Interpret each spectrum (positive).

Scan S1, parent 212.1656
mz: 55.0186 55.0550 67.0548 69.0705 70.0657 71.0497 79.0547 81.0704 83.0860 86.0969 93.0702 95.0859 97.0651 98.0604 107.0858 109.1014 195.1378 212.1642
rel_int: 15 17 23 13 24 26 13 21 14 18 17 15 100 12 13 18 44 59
label: [C3H3O+] [C4H7+] [C5H7+] [C5H9+] [C4H8N+] [C4H7O+] [C6H7+] [C6H9+] [C6H11+] [C5H12N+] [C7H9+] [C7H11+] [C6H9O+] [C5H8NO+] [C8H11+] [C8H13+] [C12H19O2+ (loss of NH3)] [precursor]
ID: Tentative composition C12H22NO2+. (p = 0.89). Retention time: 2.3 min.

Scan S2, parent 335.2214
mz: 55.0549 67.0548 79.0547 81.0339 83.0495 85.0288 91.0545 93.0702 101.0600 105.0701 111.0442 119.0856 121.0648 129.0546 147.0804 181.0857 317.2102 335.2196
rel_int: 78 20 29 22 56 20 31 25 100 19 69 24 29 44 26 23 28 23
label: [C4H7+] [C5H7+] [C6H7+] - [C5H7O+] - [C7H7+] [C7H9+] [C5H9O2+] [C8H9+] [C6H7O2+] [C9H11+] [C8H9O+] [C6H9O3+] [C10H11O+] [C10H13O3+] [C20H29O3+ (loss of H2O)] [precursor]
ID: Level 3: related to the [M+H]+ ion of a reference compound, CCC=CCC(O)C=CC1C(O)CC2OC(=CCCCC(=O)O)CC21, with -O (-15.9949 Da). Formula C20H30O4, [M+H]+. Treat the relationship as a lead only. Retention time: 2.5 min.

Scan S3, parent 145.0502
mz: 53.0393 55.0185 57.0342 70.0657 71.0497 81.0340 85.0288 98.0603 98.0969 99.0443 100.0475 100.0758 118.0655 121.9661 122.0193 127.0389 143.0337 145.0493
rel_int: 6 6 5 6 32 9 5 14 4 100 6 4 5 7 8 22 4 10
label: [C4H5+ (loss of C2H4O4)] [C3H3O+ (loss of C3H6O3)] [C3H5O+ (loss of C3H4O3)] - [C4H7O+ (loss of C2H2O3)] [C5H5O+ (loss of CH2O2 + H2O)] [C4H5O2+ (loss of C2H4O2)] - - [C5H7O2+ (loss of CH2O2)] - - - - - [C6H7O3+ (loss of H2O)] - [precursor]
ID: The ion is C6H9O4+. (p = 1.00). Retention time: 2.3 min.

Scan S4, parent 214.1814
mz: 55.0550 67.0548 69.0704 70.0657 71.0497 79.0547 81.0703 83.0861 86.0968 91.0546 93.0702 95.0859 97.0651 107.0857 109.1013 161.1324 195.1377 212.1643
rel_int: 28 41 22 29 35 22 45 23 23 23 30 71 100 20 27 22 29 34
label: [C4H7+] [C5H7+] [C5H9+] [C4H8N+] [C4H7O+] [C6H7+] [C6H9+] [C6H11+] [C5H12N+] [C7H7+] [C7H9+] [C7H11+] [C6H9O+] [C8H11+] [C8H13+] [C12H17+ (loss of 2 H2O + NH3)] - -
ID: The ion is C12H24NO2+. (p = 0.92). Retention time: 2.3 min.

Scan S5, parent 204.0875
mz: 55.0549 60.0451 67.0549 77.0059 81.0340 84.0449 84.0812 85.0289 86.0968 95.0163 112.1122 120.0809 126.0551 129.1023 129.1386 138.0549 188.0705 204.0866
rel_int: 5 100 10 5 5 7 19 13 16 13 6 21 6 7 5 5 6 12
label: [C4H7+] [C2H6NO+] [C5H7+] - [C5H5O+] [C4H6NO+] [C5H10N+] [C4H5O2+] [C5H12N+] - - - [C6H8NO2+ (loss of C2H6O3)] - - [C7H8NO2+ (loss of CH6O3)] - [precursor]
ID: The ion is C8H14NO5+. (p = 0.98). Retention time: 2.2 min.

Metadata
Organism: Mus musculus
Acquired on: Q Exactive Plus
Preparation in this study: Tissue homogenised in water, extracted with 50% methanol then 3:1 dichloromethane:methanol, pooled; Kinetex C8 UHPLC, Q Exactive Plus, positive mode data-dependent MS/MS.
Treatment: infected, benznidazole
Material: oesophagus
Time: 17 days after infection
Strain: C3H/HeJ
Health: acute Chagas disease
Method: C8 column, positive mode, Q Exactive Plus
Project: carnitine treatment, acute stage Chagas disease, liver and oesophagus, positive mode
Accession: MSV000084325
